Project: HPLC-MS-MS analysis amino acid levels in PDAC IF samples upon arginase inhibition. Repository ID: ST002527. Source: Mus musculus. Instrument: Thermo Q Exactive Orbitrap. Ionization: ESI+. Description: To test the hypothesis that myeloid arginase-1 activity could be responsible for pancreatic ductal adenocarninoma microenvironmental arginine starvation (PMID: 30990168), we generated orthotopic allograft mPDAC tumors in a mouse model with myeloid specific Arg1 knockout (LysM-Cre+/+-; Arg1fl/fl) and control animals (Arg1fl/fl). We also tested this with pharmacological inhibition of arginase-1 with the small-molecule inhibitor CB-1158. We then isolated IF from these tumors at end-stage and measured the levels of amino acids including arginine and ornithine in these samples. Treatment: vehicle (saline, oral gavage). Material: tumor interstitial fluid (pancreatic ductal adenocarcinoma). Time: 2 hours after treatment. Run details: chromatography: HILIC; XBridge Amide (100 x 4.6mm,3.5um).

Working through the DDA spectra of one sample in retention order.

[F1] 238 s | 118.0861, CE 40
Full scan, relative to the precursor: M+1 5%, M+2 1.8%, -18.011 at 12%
strong (>30%): 72.081 [C4H10N+ loss of CH2O2]
medium (5-30%): 55.055 [C4H7+ loss of CH5NO2]
weak (<5%): 118.086 [C5H12NO2+ precursor]
Assignment: The ion is C5H12NO2+. Likely class: Carboxylic acids and derivatives.

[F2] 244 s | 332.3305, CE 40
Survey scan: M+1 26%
strong (>30%): 58.065 [C3H8N+] 91.054 [C7H7+] 92.058 241.272
medium (5-30%): 59.069 240.269 [C16H34N+ loss of C7H8]
weak (<5%): 119.085 120.089 136.112
Assignment: Benzyl-dimethyl-tetradecylammonium, CCCCCCCCCCCCCC[N+](C)(C)Cc1ccccc1 or a close isomer (C23H42N, [M]+). Likely class: Benzene and substituted derivatives.
Chance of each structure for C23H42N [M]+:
- Benzyl-dimethyl-tetradecylammonium, CCCCCCCCCCCCCC[N+](C)(C)Cc1ccccc1: 95%
- not listed: 5%

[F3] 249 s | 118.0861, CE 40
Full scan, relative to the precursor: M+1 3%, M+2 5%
strong (>30%): 72.081 [C4H10N+ loss of CH2O2]
medium (5-30%): 55.055 [C4H7+ loss of CH5NO2]
weak (<5%): 88.076 118.086 [C5H12NO2+ precursor]
Assignment: The ion is C5H12NO2+. Likely class: Carboxylic acids and derivatives.

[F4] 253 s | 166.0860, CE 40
strong (>30%): 120.020 [C7H4O2+•] 120.081 [C8H10N+ loss of CH2O2]
medium (5-30%): 119.019 124.087 125.000 138.030 142.035 143.036 161.046 166.086 [C9H12NO2+ precursor]
weak (<5%): 104.939 115.063
Assignment: Likely formula C9H11NO2 ([M+H]+, ion C9H12NO2+).
Chance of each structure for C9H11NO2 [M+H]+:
- Phenylalanine, NC(Cc1ccccc1)C(=O)O: 15%
- not listed: 85%

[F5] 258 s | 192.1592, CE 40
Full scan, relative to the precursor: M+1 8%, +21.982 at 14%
strong (>30%): 98.096 [C6H12N+ loss of C3H10O3] 156.138 [C9H18NO+ loss of 2 H2O] 174.149 [C9H20NO2+ loss of H2O] 192.159 [C9H22NO3+ precursor]
medium (5-30%): 59.049 [C3H7O+] 81.070 [C6H9+] 114.091 [C6H12NO+ loss of C3H10O2] 116.107 [C6H14NO+ loss of C3H8O2]
weak (<5%): 55.054 56.050 58.065 69.070 70.065 138.128 [C9H16N+ loss of 3 H2O]
Assignment: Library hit: Triisopropanolamine; C9H21NO3; [M+H]+; CC(O)CN(CC(C)O)CC(C)O.

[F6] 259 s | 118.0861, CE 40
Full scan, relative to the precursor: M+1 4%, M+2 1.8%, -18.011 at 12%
strong (>30%): 56.050 [C3H6N+ loss of C2H6O2] 74.060 [C3H8NO+ loss of C2H4O]
medium (5-30%): 61.060 69.993 83.949
Assignment: The ion is C5H12NO2+.

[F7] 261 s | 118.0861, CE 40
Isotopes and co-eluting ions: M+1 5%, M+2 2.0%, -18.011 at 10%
strong (>30%): 72.081 [C4H10N+ loss of CH2O2]
medium (5-30%): 55.055 [C4H7+ loss of CH5NO2]
weak (<5%): 118.086 [C5H12NO2+ precursor]
Assignment: The ion is C5H12NO2+. Likely class: Carboxylic acids and derivatives.

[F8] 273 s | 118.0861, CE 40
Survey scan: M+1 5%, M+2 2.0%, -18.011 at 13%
strong (>30%): 72.081 [C4H10N+ loss of CH2O2]
medium (5-30%): 55.055 [C4H7+ loss of CH5NO2]
weak (<5%): 118.086 [C5H12NO2+ precursor]
Assignment: The ion is C5H12NO2+. Likely class: Carboxylic acids and derivatives.

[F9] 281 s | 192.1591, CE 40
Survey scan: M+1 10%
strong (>30%): 98.096 [C6H12N+ loss of C3H10O3] 156.138 [C9H18NO+ loss of 2 H2O] 174.149 [C9H20NO2+ loss of H2O] 192.159 [C9H22NO3+ precursor]
medium (5-30%): 59.049 [C3H7O+] 114.091 [C6H12NO+ loss of C3H10O2] 116.107 [C6H14NO+ loss of C3H8O2]
weak (<5%): 55.054 56.050 69.070 70.065 81.070 [C6H9+] 96.081 [C6H10N+ loss of C3H12O3] 138.127 [C9H16N+ loss of 3 H2O]
Assignment: [M+H]+ of Triisopropanolamine (C9H21NO3); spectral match. CC(O)CN(CC(C)O)CC(C)O

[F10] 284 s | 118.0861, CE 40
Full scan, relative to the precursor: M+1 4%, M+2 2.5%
strong (>30%): 72.081 [C4H10N+ loss of CH2O2]
medium (5-30%): 55.055 [C4H7+ loss of CH5NO2]
weak (<5%): 118.086 [C5H12NO2+ precursor]
Assignment: The ion is C5H12NO2+. Likely class: Carboxylic acids and derivatives.

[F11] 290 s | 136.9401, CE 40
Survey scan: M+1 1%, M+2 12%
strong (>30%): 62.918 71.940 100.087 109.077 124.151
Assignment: Unassigned.

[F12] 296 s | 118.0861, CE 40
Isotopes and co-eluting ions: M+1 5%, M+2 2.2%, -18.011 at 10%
strong (>30%): 72.081 [C4H10N+ loss of CH2O2]
medium (5-30%): 55.055 [C4H7+ loss of CH5NO2]
weak (<5%): 118.086 [C5H12NO2+ precursor]
Assignment: The ion is C5H12NO2+. Likely class: Carboxylic acids and derivatives.

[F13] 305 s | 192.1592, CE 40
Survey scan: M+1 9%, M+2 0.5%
strong (>30%): 98.096 [C6H12N+ loss of C3H10O3] 156.138 [C9H18NO+ loss of 2 H2O] 174.149 [C9H20NO2+ loss of H2O] 192.159 [C9H22NO3+ precursor]
medium (5-30%): 59.049 [C3H7O+] 114.091 [C6H12NO+ loss of C3H10O2] 116.107 [C6H14NO+ loss of C3H8O2]
weak (<5%): 55.054 56.050 58.065 70.065 81.070 [C6H9+] 96.080 [C6H10N+ loss of C3H12O3] 138.128 [C9H16N+ loss of 3 H2O]
Assignment: Triisopropanolamine, C9H21NO3, [M+H]+, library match (level 2). SMILES CC(O)CN(CC(C)O)CC(C)O

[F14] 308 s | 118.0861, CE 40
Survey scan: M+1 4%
strong (>30%): 72.081 [C4H10N+ loss of CH2O2]
medium (5-30%): 55.055 [C4H7+ loss of CH5NO2]
weak (<5%): 118.087 [C5H12NO2+ precursor]
Assignment: The ion is C5H12NO2+. Likely class: Carboxylic acids and derivatives.

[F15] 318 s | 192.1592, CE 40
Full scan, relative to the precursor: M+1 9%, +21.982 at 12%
strong (>30%): 98.096 [C6H12N+ loss of C3H10O3] 116.107 [C6H14NO+ loss of C3H8O2] 156.138 [C9H18NO+ loss of 2 H2O] 174.149 [C9H20NO2+ loss of H2O] 192.159 [C9H22NO3+ precursor]
medium (5-30%): 59.049 [C3H7O+] 81.070 [C6H9+] 134.117
weak (<5%): 55.055 56.050 58.065 69.070 114.091 [C6H12NO+ loss of C3H10O2] 155.965
Assignment: Neutral formula C9H21NO3 ([M+H]+); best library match Triisopropanolamine, SMILES CC(O)CN(CC(C)O)CC(C)O.

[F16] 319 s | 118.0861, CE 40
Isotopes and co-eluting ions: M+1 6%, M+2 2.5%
strong (>30%): 72.081 [C4H10N+ loss of CH2O2]
medium (5-30%): 55.055 [C4H7+ loss of CH5NO2]
weak (<5%): 88.060 89.068 118.086 [C5H12NO2+ precursor]
Assignment: The ion is C5H12NO2+. Likely class: Carboxylic acids and derivatives.

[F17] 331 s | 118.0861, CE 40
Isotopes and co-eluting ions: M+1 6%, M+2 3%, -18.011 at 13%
strong (>30%): 72.081 [C4H10N+ loss of CH2O2]
medium (5-30%): 55.055 [C4H7+ loss of CH5NO2]
weak (<5%): 88.060 89.068 118.086 [C5H12NO2+ precursor]
Assignment: The ion is C5H12NO2+. Likely class: Carboxylic acids and derivatives.

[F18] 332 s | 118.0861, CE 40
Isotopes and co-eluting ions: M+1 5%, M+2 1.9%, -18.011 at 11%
strong (>30%): 56.050 [C3H6N+ loss of C2H6O2] 74.060 [C3H8NO+ loss of C2H4O]
medium (5-30%): 69.947 90.993
Assignment: The ion is C5H12NO2+.

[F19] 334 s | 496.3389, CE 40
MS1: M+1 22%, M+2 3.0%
strong (>30%): 184.073 [C5H15NO4P+]
medium (5-30%): 60.081 [C3H10N+] 86.096 [C5H12N+] 104.107 [C5H14NO+] 125.000 [C2H6O4P+]
weak (<5%): 57.070 71.086 313.274
Assignment: Lipid: LPC 16:0 (C24H50NO7P, [M+H]+).

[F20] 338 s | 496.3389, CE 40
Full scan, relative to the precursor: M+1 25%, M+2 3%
strong (>30%): 184.073 [C5H15NO4P+]
medium (5-30%): 60.081 [C3H10N+] 86.096 [C5H12N+] 87.100 104.107 [C5H14NO+] 125.000 [C2H6O4P+] 185.077
weak (<5%): 57.070 105.110 126.003 314.278
Assignment: Lipid: LPC 16:0 (C24H50NO7P, [M+H]+).

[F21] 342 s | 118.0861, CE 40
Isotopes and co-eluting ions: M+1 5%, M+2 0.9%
strong (>30%): 72.081 [C4H10N+ loss of CH2O2]
medium (5-30%): 55.055 [C4H7+ loss of CH5NO2]
weak (<5%): 118.086 [C5H12NO2+ precursor]
Assignment: The ion is C5H12NO2+. Likely class: Carboxylic acids and derivatives.

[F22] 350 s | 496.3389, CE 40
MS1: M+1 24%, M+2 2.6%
strong (>30%): 86.096 [C5H12N+] 104.107 [C5H14NO+] 184.073 [C5H15NO4P+]
medium (5-30%): 60.081 [C3H10N+] 87.100 105.110 125.000 [C2H6O4P+] 185.077
weak (<5%): 57.070 61.084 71.073 85.101 126.003 314.277
Assignment: Lipid: LPC 16:0 (C24H50NO7P, [M+H]+).

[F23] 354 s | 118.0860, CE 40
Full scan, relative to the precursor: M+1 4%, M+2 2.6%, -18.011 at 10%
strong (>30%): 72.081 [C4H10N+ loss of CH2O2]
medium (5-30%): 55.055 [C4H7+ loss of CH5NO2]
weak (<5%): 118.086 [C5H12NO2+ precursor]
Assignment: The ion is C5H12NO2+. Likely class: Carboxylic acids and derivatives.

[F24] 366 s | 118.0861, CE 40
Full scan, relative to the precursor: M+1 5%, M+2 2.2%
strong (>30%): 72.081 [C4H10N+ loss of CH2O2]
medium (5-30%): 55.055 [C4H7+ loss of CH5NO2]
weak (<5%): 118.086 [C5H12NO2+ precursor]
Assignment: The ion is C5H12NO2+. Likely class: Carboxylic acids and derivatives.

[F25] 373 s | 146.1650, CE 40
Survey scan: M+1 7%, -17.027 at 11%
strong (>30%): 72.081 [C4H10N+ from *CCCCN]
medium (5-30%): 58.065 [C3H8N+ loss of C4H12N2] 75.092 [C3H11N2+ loss of C4H9N] 112.112 129.139 [C7H17N2+ loss of NH3] 146.165 [C7H20N3+ precursor]
weak (<5%): 84.081 100.076 123.965
Assignment: C7H19N3, seen as [M+H]+. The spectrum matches spermidine, C(N)CCCNCCCN (MSI level 2). Belongs to Organic nitrogen compounds / Organonitrogen compounds.

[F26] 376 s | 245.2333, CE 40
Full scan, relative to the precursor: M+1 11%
strong (>30%): 100.076 [C5H10NO+ from *CCCNC(C)=O] 112.112 [C7H14N+] 129.139 [C7H17N2+ from *CCCCNCCCN]
medium (5-30%): 58.065 [C3H8N+] 84.081 [C5H10N+] 171.149 [C9H19N2O+ from *CCCCNCCCNC(C)=O]
weak (<5%): 72.044 [C3H6NO+] 72.081 102.968 120.979 161.041 162.042
Assignment: C12H28N4O, seen as [M+H]+. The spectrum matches N1-acetylspermine, CC(=O)NCCCNCCCCNCCCN (MSI level 2). Class: Organic acids and derivatives > Carboxylic acids and derivatives.

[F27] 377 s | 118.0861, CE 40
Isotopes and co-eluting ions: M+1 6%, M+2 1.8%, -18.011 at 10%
strong (>30%): 72.081 [C4H10N+ loss of CH2O2]
medium (5-30%): 55.055 [C4H7+ loss of CH5NO2]
weak (<5%): 118.086 [C5H12NO2+ precursor]
Assignment: The ion is C5H12NO2+. Likely class: Carboxylic acids and derivatives.

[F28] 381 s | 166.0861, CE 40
strong (>30%): 120.081 [C8H10N+ loss of CH2O2]
medium (5-30%): 95.060 103.054 [C8H7+ loss of CH5NO2] 107.049 [C7H7O+ loss of C2H5NO] 119.019 120.020 [C7H4O2+•] 124.087 138.031 143.037 166.086 [C9H12NO2+ precursor]
weak (<5%): 114.960 131.050 [C9H7O+ loss of H2O + NH3]
Assignment: The ion is C9H12NO2+.
Chance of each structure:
- Cinnamic acid, O=C(O)C=Cc1ccccc1 as [M+NH4]+: 30%
- Phenylalanine, NC(Cc1ccccc1)C(=O)O as [M+H]+: 8%
- not listed: 62%

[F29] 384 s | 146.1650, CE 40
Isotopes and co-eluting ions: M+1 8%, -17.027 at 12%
strong (>30%): 72.081 [C4H10N+ from *CCCCN]
medium (5-30%): 58.065 [C3H8N+ loss of C4H12N2] 75.092 [C3H11N2+ loss of C4H9N] 112.112 129.139 [C7H17N2+ loss of NH3] 146.165 [C7H20N3+ precursor]
weak (<5%): 84.081
Assignment: Neutral formula C7H19N3 ([M+H]+); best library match spermidine, SMILES NCCCCNCCCN. Compound class: Organic nitrogen compounds > Organonitrogen compounds.

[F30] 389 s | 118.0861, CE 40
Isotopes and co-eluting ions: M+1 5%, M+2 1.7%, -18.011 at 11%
strong (>30%): 72.081 [C4H10N+ loss of CH2O2]
medium (5-30%): 55.055 [C4H7+ loss of CH5NO2]
weak (<5%): 118.086 [C5H12NO2+ precursor]
Assignment: The ion is C5H12NO2+. Likely class: Carboxylic acids and derivatives.

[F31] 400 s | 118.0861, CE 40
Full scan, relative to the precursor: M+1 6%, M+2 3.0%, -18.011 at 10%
strong (>30%): 72.081 [C4H10N+ loss of CH2O2]
medium (5-30%): 55.055 [C4H7+ loss of CH5NO2]
weak (<5%): 118.086 [C5H12NO2+ precursor]
Assignment: The ion is C5H12NO2+. Likely class: Carboxylic acids and derivatives.

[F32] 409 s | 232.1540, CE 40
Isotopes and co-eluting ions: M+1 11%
strong (>30%): 85.028 [C4H5O2+]
medium (5-30%): 60.081 [C3H10N+]
weak (<5%): 71.049 [C4H7O+] 144.102 [C7H14NO2+ loss of C4H8O2] 173.081 [C8H13O4+ loss of C3H9N] 232.154 [C11H22NO4+ precursor]
Assignment: CAR 4:0, C11H22NO4, [M]+ (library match). Belongs to acylcarnitine.

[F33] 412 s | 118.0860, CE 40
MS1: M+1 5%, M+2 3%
strong (>30%): 72.081 [C4H10N+ loss of CH2O2]
medium (5-30%): 55.055 [C4H7+ loss of CH5NO2]
weak (<5%): 118.086 [C5H12NO2+ precursor]
Assignment: The ion is C5H12NO2+. Likely class: Carboxylic acids and derivatives.
